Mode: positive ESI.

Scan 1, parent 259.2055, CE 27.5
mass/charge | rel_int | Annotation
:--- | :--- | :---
69.071 | 27 | C5H9+
71.050 | 18 | C4H7O+
81.071 | 18 | C6H9+
85.065 | 20 | C5H9O+
93.070 | 14 | C7H9+
95.086 | 18 | C7H11+
105.070 | 22 | C8H9+
107.086 | 16 | C8H11+
119.086 | 45 | C9H11+
123.117 | 19 | C9H15+
131.086 | 15 | C10H11+
133.101 | 35 | C10H13+
145.101 | 29 | C11H13+
147.117 | 19 | C11H15+
159.117 | 29 | C12H15+
161.132 | 31 | C12H17+ (C6H10O lost)
171.117 | 17 | C13H15+ (C5H12O lost)
175.148 | 85 | C13H19+ (C5H8O lost)
185.133 | 14 | C14H17+ (C4H10O lost)
201.164 | 23 | C15H21+ (C3H6O lost)
241.195 | 17 | C18H25+ (H2O lost)
259.206 | 100 | C18H27O+ (precursor)
What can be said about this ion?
The ion is C18H27O+. Class: Prenol lipids. (p = 1.00).

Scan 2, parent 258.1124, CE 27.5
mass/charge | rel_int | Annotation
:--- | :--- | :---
67.055 | 2 | C5H7+
86.097 | 2 | 
144.081 | 2 | C10H10N+
153.070 | 3 | C12H9+
155.085 | 3 | C12H11+
170.096 | 2 | C12H12N+ (C3H4O3 lost)
172.076 | 9 | C11H10NO+ (C4H6O2 lost)
181.065 | 2 | C13H9O+ (C2H7NO2 lost)
183.081 | 2 | C13H11O+ (C2H5NO2 lost)
186.091 | 2 | C12H12NO+ (C3H4O2 lost)
187.100 | 2 | C12H13NO+•
197.084 | 2 | C13H11NO+•
198.092 | 5 | C13H12NO+ (C2H4O2 lost)
200.071 | 7 | C12H10NO2+ (C3H6O lost)
214.086 | 4 | C13H12NO2+ (C2H4O lost)
215.094 | 4 | C13H13NO2+•
226.086 | 9 | C14H12NO2+ (CH4O lost)
228.065 | 15 | C13H10NO3+ (C2H6 lost)
230.117 | 3 | C14H16NO2+ (CO lost)
242.081 | 4 | C14H12NO3+ (CH4 lost)
243.089 | 17 | C14H13NO3+•
258.112 | 100 | C15H16NO3+ (precursor)
Identity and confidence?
The ion is C15H16NO3+. (p = 1.00).

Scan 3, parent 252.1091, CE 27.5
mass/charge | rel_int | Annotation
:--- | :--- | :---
84.081 | 3 | 
98.985 | 6 | 
117.055 | 2 | C5H9O3+
136.062 | 100 | C5H6N5+
Identity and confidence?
[M+H]+ of Deoxyadenosine (C10H13N5O3); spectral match. Nc1ncnc2c1ncn2C1CC(O)C(CO)O1 The isomer 5'-deoxyadenosine (CC1OC(n2cnc3c(N)ncnc32)C(O)C1O) fits about as well. Compound class: Nucleosides, nucleotides, and analogues > Purine nucleosides.

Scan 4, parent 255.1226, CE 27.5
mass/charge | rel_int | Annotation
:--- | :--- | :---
59.050 | 8 | C3H7O+
67.055 | 10 | C5H7+
79.055 | 27 | C6H7+
81.070 | 8 | C6H9+
83.050 | 6 | C5H7O+
91.055 | 7 | C7H7+
93.070 | 6 | C7H9+
95.086 | 8 | C7H11+
98.985 | 11 | 
105.070 | 9 | C8H9+
107.050 | 28 | C7H7O+
107.086 | 7 | C8H11+
117.070 | 6 | C9H9+
119.086 | 6 | C9H11+
135.044 | 79 | C8H7O2+
145.101 | 15 | C11H13+
149.096 | 7 | C10H13O+
153.055 | 15 | C8H9O3+
173.096 | 7 | C12H13O+ (CH6O4 lost)
191.107 | 89 | C12H15O2+ (CH2O2 + H2O lost)
219.101 | 76 | C13H15O3+ (2 H2O lost)
237.112 | 100 | C13H17O4+ (H2O lost)
Identity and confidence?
Likely formula C13H18O5 ([M+H]+, ion C13H19O5+). (p = 0.96).
Chance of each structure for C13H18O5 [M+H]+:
  4-methyl-5-carboxyethyl-2-furanpentanoic acid, Cc1cc(CCCCC(=O)O)oc1CCC(=O)O 0.07
  2-(6-carboxyhexyl)-3-oxocyclopentene-1-carboxylic acid, O=C(O)CCCCCCC1=C(C(=O)O)CCC1=O 0.06
  3,4-dimethyl-5-carboxyethyl-2-furanbutanoic acid, Cc1c(CCCC(=O)O)oc(CCC(=O)O)c1C 0.04
  other 0.83

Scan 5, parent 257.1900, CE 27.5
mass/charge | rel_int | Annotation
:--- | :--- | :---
67.055 | 29 | C5H7+
81.071 | 19 | C6H9+
91.055 | 19 | C7H7+
105.070 | 21 | C8H9+
117.070 | 33 | C9H9+
121.101 | 30 | C9H13+
129.070 | 27 | C10H9+
131.086 | 63 | C10H11+
141.070 | 13 | C11H9+
143.086 | 33 | C11H11+
145.101 | 100 | C11H13+
155.085 | 13 | C12H11+
157.101 | 25 | C12H13+
159.117 | 36 | C12H15+ (C6H10O lost)
169.101 | 17 | C13H13+ (C5H12O lost)
171.117 | 33 | C13H15+ (C5H10O lost)
173.132 | 18 | C13H17+ (C5H8O lost)
183.117 | 30 | C14H15+ (C4H10O lost)
197.132 | 24 | C15H17+ (C3H8O lost)
199.148 | 13 | C15H19+ (C3H6O lost)
239.179 | 36 | C18H23+ (H2O lost)
257.190 | 87 | C18H25O+ (precursor)
What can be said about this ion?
The ion is C18H25O+. (p = 1.00).

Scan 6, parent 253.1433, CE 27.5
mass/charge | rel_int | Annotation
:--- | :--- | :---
67.055 | 17 | C5H7+
79.055 | 27 | C6H7+
81.071 | 50 | C6H9+
91.055 | 18 | C7H7+
93.070 | 43 | C7H9+
95.086 | 20 | C7H11+
98.985 | 38 | 
105.070 | 30 | C8H9+
107.086 | 19 | C8H11+
109.065 | 32 | C7H9O+
119.086 | 18 | C9H11+
121.065 | 100 | C8H9O+
139.075 | 20 | C8H11O2+
147.117 | 25 | C11H15+
171.117 | 16 | C13H15+ (CH6O4 lost)
175.112 | 18 | C12H15O+ (C2H6O3 lost)
189.127 | 21 | C13H17O+ (CH2O2 + H2O lost)
193.122 | 18 | C12H17O2+ (C2H4O2 lost)
199.112 | 35 | C14H15O+ (3 H2O lost)
217.122 | 80 | C14H17O2+ (2 H2O lost)
235.133 | 33 | C14H19O3+ (H2O lost)
253.144 | 19 | C14H21O4+ (precursor)
What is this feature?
The ion is C14H21O4+. (p = 1.00).

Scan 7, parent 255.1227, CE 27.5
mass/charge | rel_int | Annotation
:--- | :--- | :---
59.050 | 66 | C3H7O+
79.055 | 40 | C6H7+
81.071 | 19 | C6H9+
83.050 | 18 | C5H7O+
98.985 | 12 | 
101.060 | 12 | C5H9O2+
105.070 | 11 | C8H9+
107.050 | 24 | C7H7O+
107.086 | 8 | C8H11+
109.065 | 14 | C7H9O+
121.101 | 8 | C9H13+
127.076 | 9 | C7H11O2+
135.044 | 27 | C8H7O2+
145.101 | 15 | C11H13+
149.096 | 20 | C10H13O+
163.112 | 16 | C11H15O+ (C2H4O4 lost)
173.096 | 9 | C12H13O+ (CH6O4 lost)
177.091 | 29 | C11H13O2+ (C2H6O3 lost)
191.107 | 100 | C12H15O2+ (CH2O2 + H2O lost)
219.102 | 41 | C13H15O3+ (2 H2O lost)
237.112 | 38 | C13H17O4+ (H2O lost)
255.123 | 24 | C13H19O5+ (precursor)
What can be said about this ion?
Likely formula C13H18O5 ([M+H]+, ion C13H19O5+). (p = 0.91).

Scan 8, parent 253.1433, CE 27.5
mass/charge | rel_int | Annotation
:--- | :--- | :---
55.055 | 4 | 
57.034 | 10 | C3H5O+
67.055 | 28 | C5H7+
79.055 | 9 | C6H7+
81.071 | 10 | C6H9+
91.055 | 83 | C7H7+
93.070 | 6 | C7H9+
95.050 | 4 | C6H7O+
95.086 | 3 | 
98.985 | 51 | 
105.070 | 36 | C8H9+
107.086 | 4 | C8H11+
117.070 | 3 | 
119.086 | 5 | C9H11+
128.062 | 3 | 
131.085 | 3 | 
133.101 | 100 | C10H13+
143.086 | 6 | C11H11+
151.112 | 6 | C10H15O+
161.096 | 19 | C11H13O+ (C3H8O3 lost)
179.107 | 3 | 
253.143 | 32 | C14H21O4+ (precursor)
Which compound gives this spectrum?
The ion is C14H21O4+. (p = 0.99).

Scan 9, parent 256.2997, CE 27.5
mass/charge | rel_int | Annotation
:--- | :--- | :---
57.071 | 5 | C4H9+
58.066 | 2 | C3H8N+
60.082 | 22 | C3H10N+
71.086 | 2 | C5H11+
85.102 | 1 | C6H13+
256.300 | 100 | C17H38N+ (precursor)
What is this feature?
Trimethyltetradecylammonium, CCCCCCCCCCCCCC[N+](C)(C)C or a close isomer (C17H38N, [M]+). Class: Organonitrogen compounds. (p = 0.94).
Chance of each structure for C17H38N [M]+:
  Trimethyltetradecylammonium, CCCCCCCCCCCCCC[N+](C)(C)C 0.94
  other 0.06

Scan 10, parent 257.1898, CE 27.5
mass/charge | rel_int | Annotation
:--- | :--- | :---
55.055 | 12 | C4H7+
67.055 | 27 | C5H7+
79.055 | 13 | C6H7+
81.071 | 17 | C6H9+
91.055 | 19 | C7H7+
93.071 | 11 | C7H9+
95.086 | 21 | C7H11+
105.070 | 22 | C8H9+
117.070 | 21 | C9H9+
119.086 | 13 | C9H11+
131.086 | 36 | C10H11+
133.101 | 13 | C10H13+
143.086 | 11 | C11H11+
145.101 | 72 | C11H13+
147.117 | 11 | C11H15+
157.101 | 12 | C12H13+
159.117 | 22 | C12H15+ (C6H10O lost)
171.117 | 17 | C13H15+ (C5H10O lost)
187.112 | 14 | C13H15O+ (C5H10 lost)
229.195 | 39 | C17H25+ (CO lost)
239.179 | 15 | C18H23+ (H2O lost)
257.190 | 100 | C18H25O+ (precursor)
Annotation?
The ion is C18H25O+. (p = 1.00).

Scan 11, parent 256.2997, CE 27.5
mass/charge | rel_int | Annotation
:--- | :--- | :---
57.071 | 6 | C4H9+
58.066 | 2 | C3H8N+
60.082 | 22 | C3H10N+
71.086 | 2 | C5H11+
85.102 | 1 | C6H13+
256.300 | 100 | C17H38N+ (precursor)
Best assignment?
Trimethyltetradecylammonium, CCCCCCCCCCCCCC[N+](C)(C)C or a close isomer (C17H38N, [M]+). Class: Organonitrogen compounds. (p = 0.94).
Chance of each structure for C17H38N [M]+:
  Trimethyltetradecylammonium, CCCCCCCCCCCCCC[N+](C)(C)C 0.94
  other 0.06

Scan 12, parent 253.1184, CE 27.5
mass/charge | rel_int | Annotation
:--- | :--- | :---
60.045 | 63 | C2H6NO+
69.910 | 3 | 
70.066 | 3 | 
84.081 | 3 | 
86.097 | 2 | 
87.056 | 3 | 
98.985 | 37 | 
103.055 | 3 | 
120.081 | 100 | C8H10N+
131.049 | 2 | 
144.081 | 2 | 
162.092 | 3 | 
166.086 | 59 | C9H12NO2+ (C3H5NO2 lost)
207.113 | 16 | C11H15N2O2+ (CH2O2 lost)
235.106 | 3 | 
253.118 | 10 | C12H17N2O4+ (precursor)
Annotation?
Ser-phe, NC(CO)C(=O)NC(Cc1ccccc1)C(=O)O or a close isomer (C12H16N2O4, [M+H]+). Class: Carboxylic acids and derivatives. (p = 0.92).
Chance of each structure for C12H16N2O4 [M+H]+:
  Ser-phe, NC(CO)C(=O)NC(Cc1ccccc1)C(=O)O 0.92
  other 0.08

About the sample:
Source given for the study: Portulaca oleracea
MS platform: Q Exactive
Study: Reference metabolome of Portulaca oleracea, several tissues, redundant spectra removed
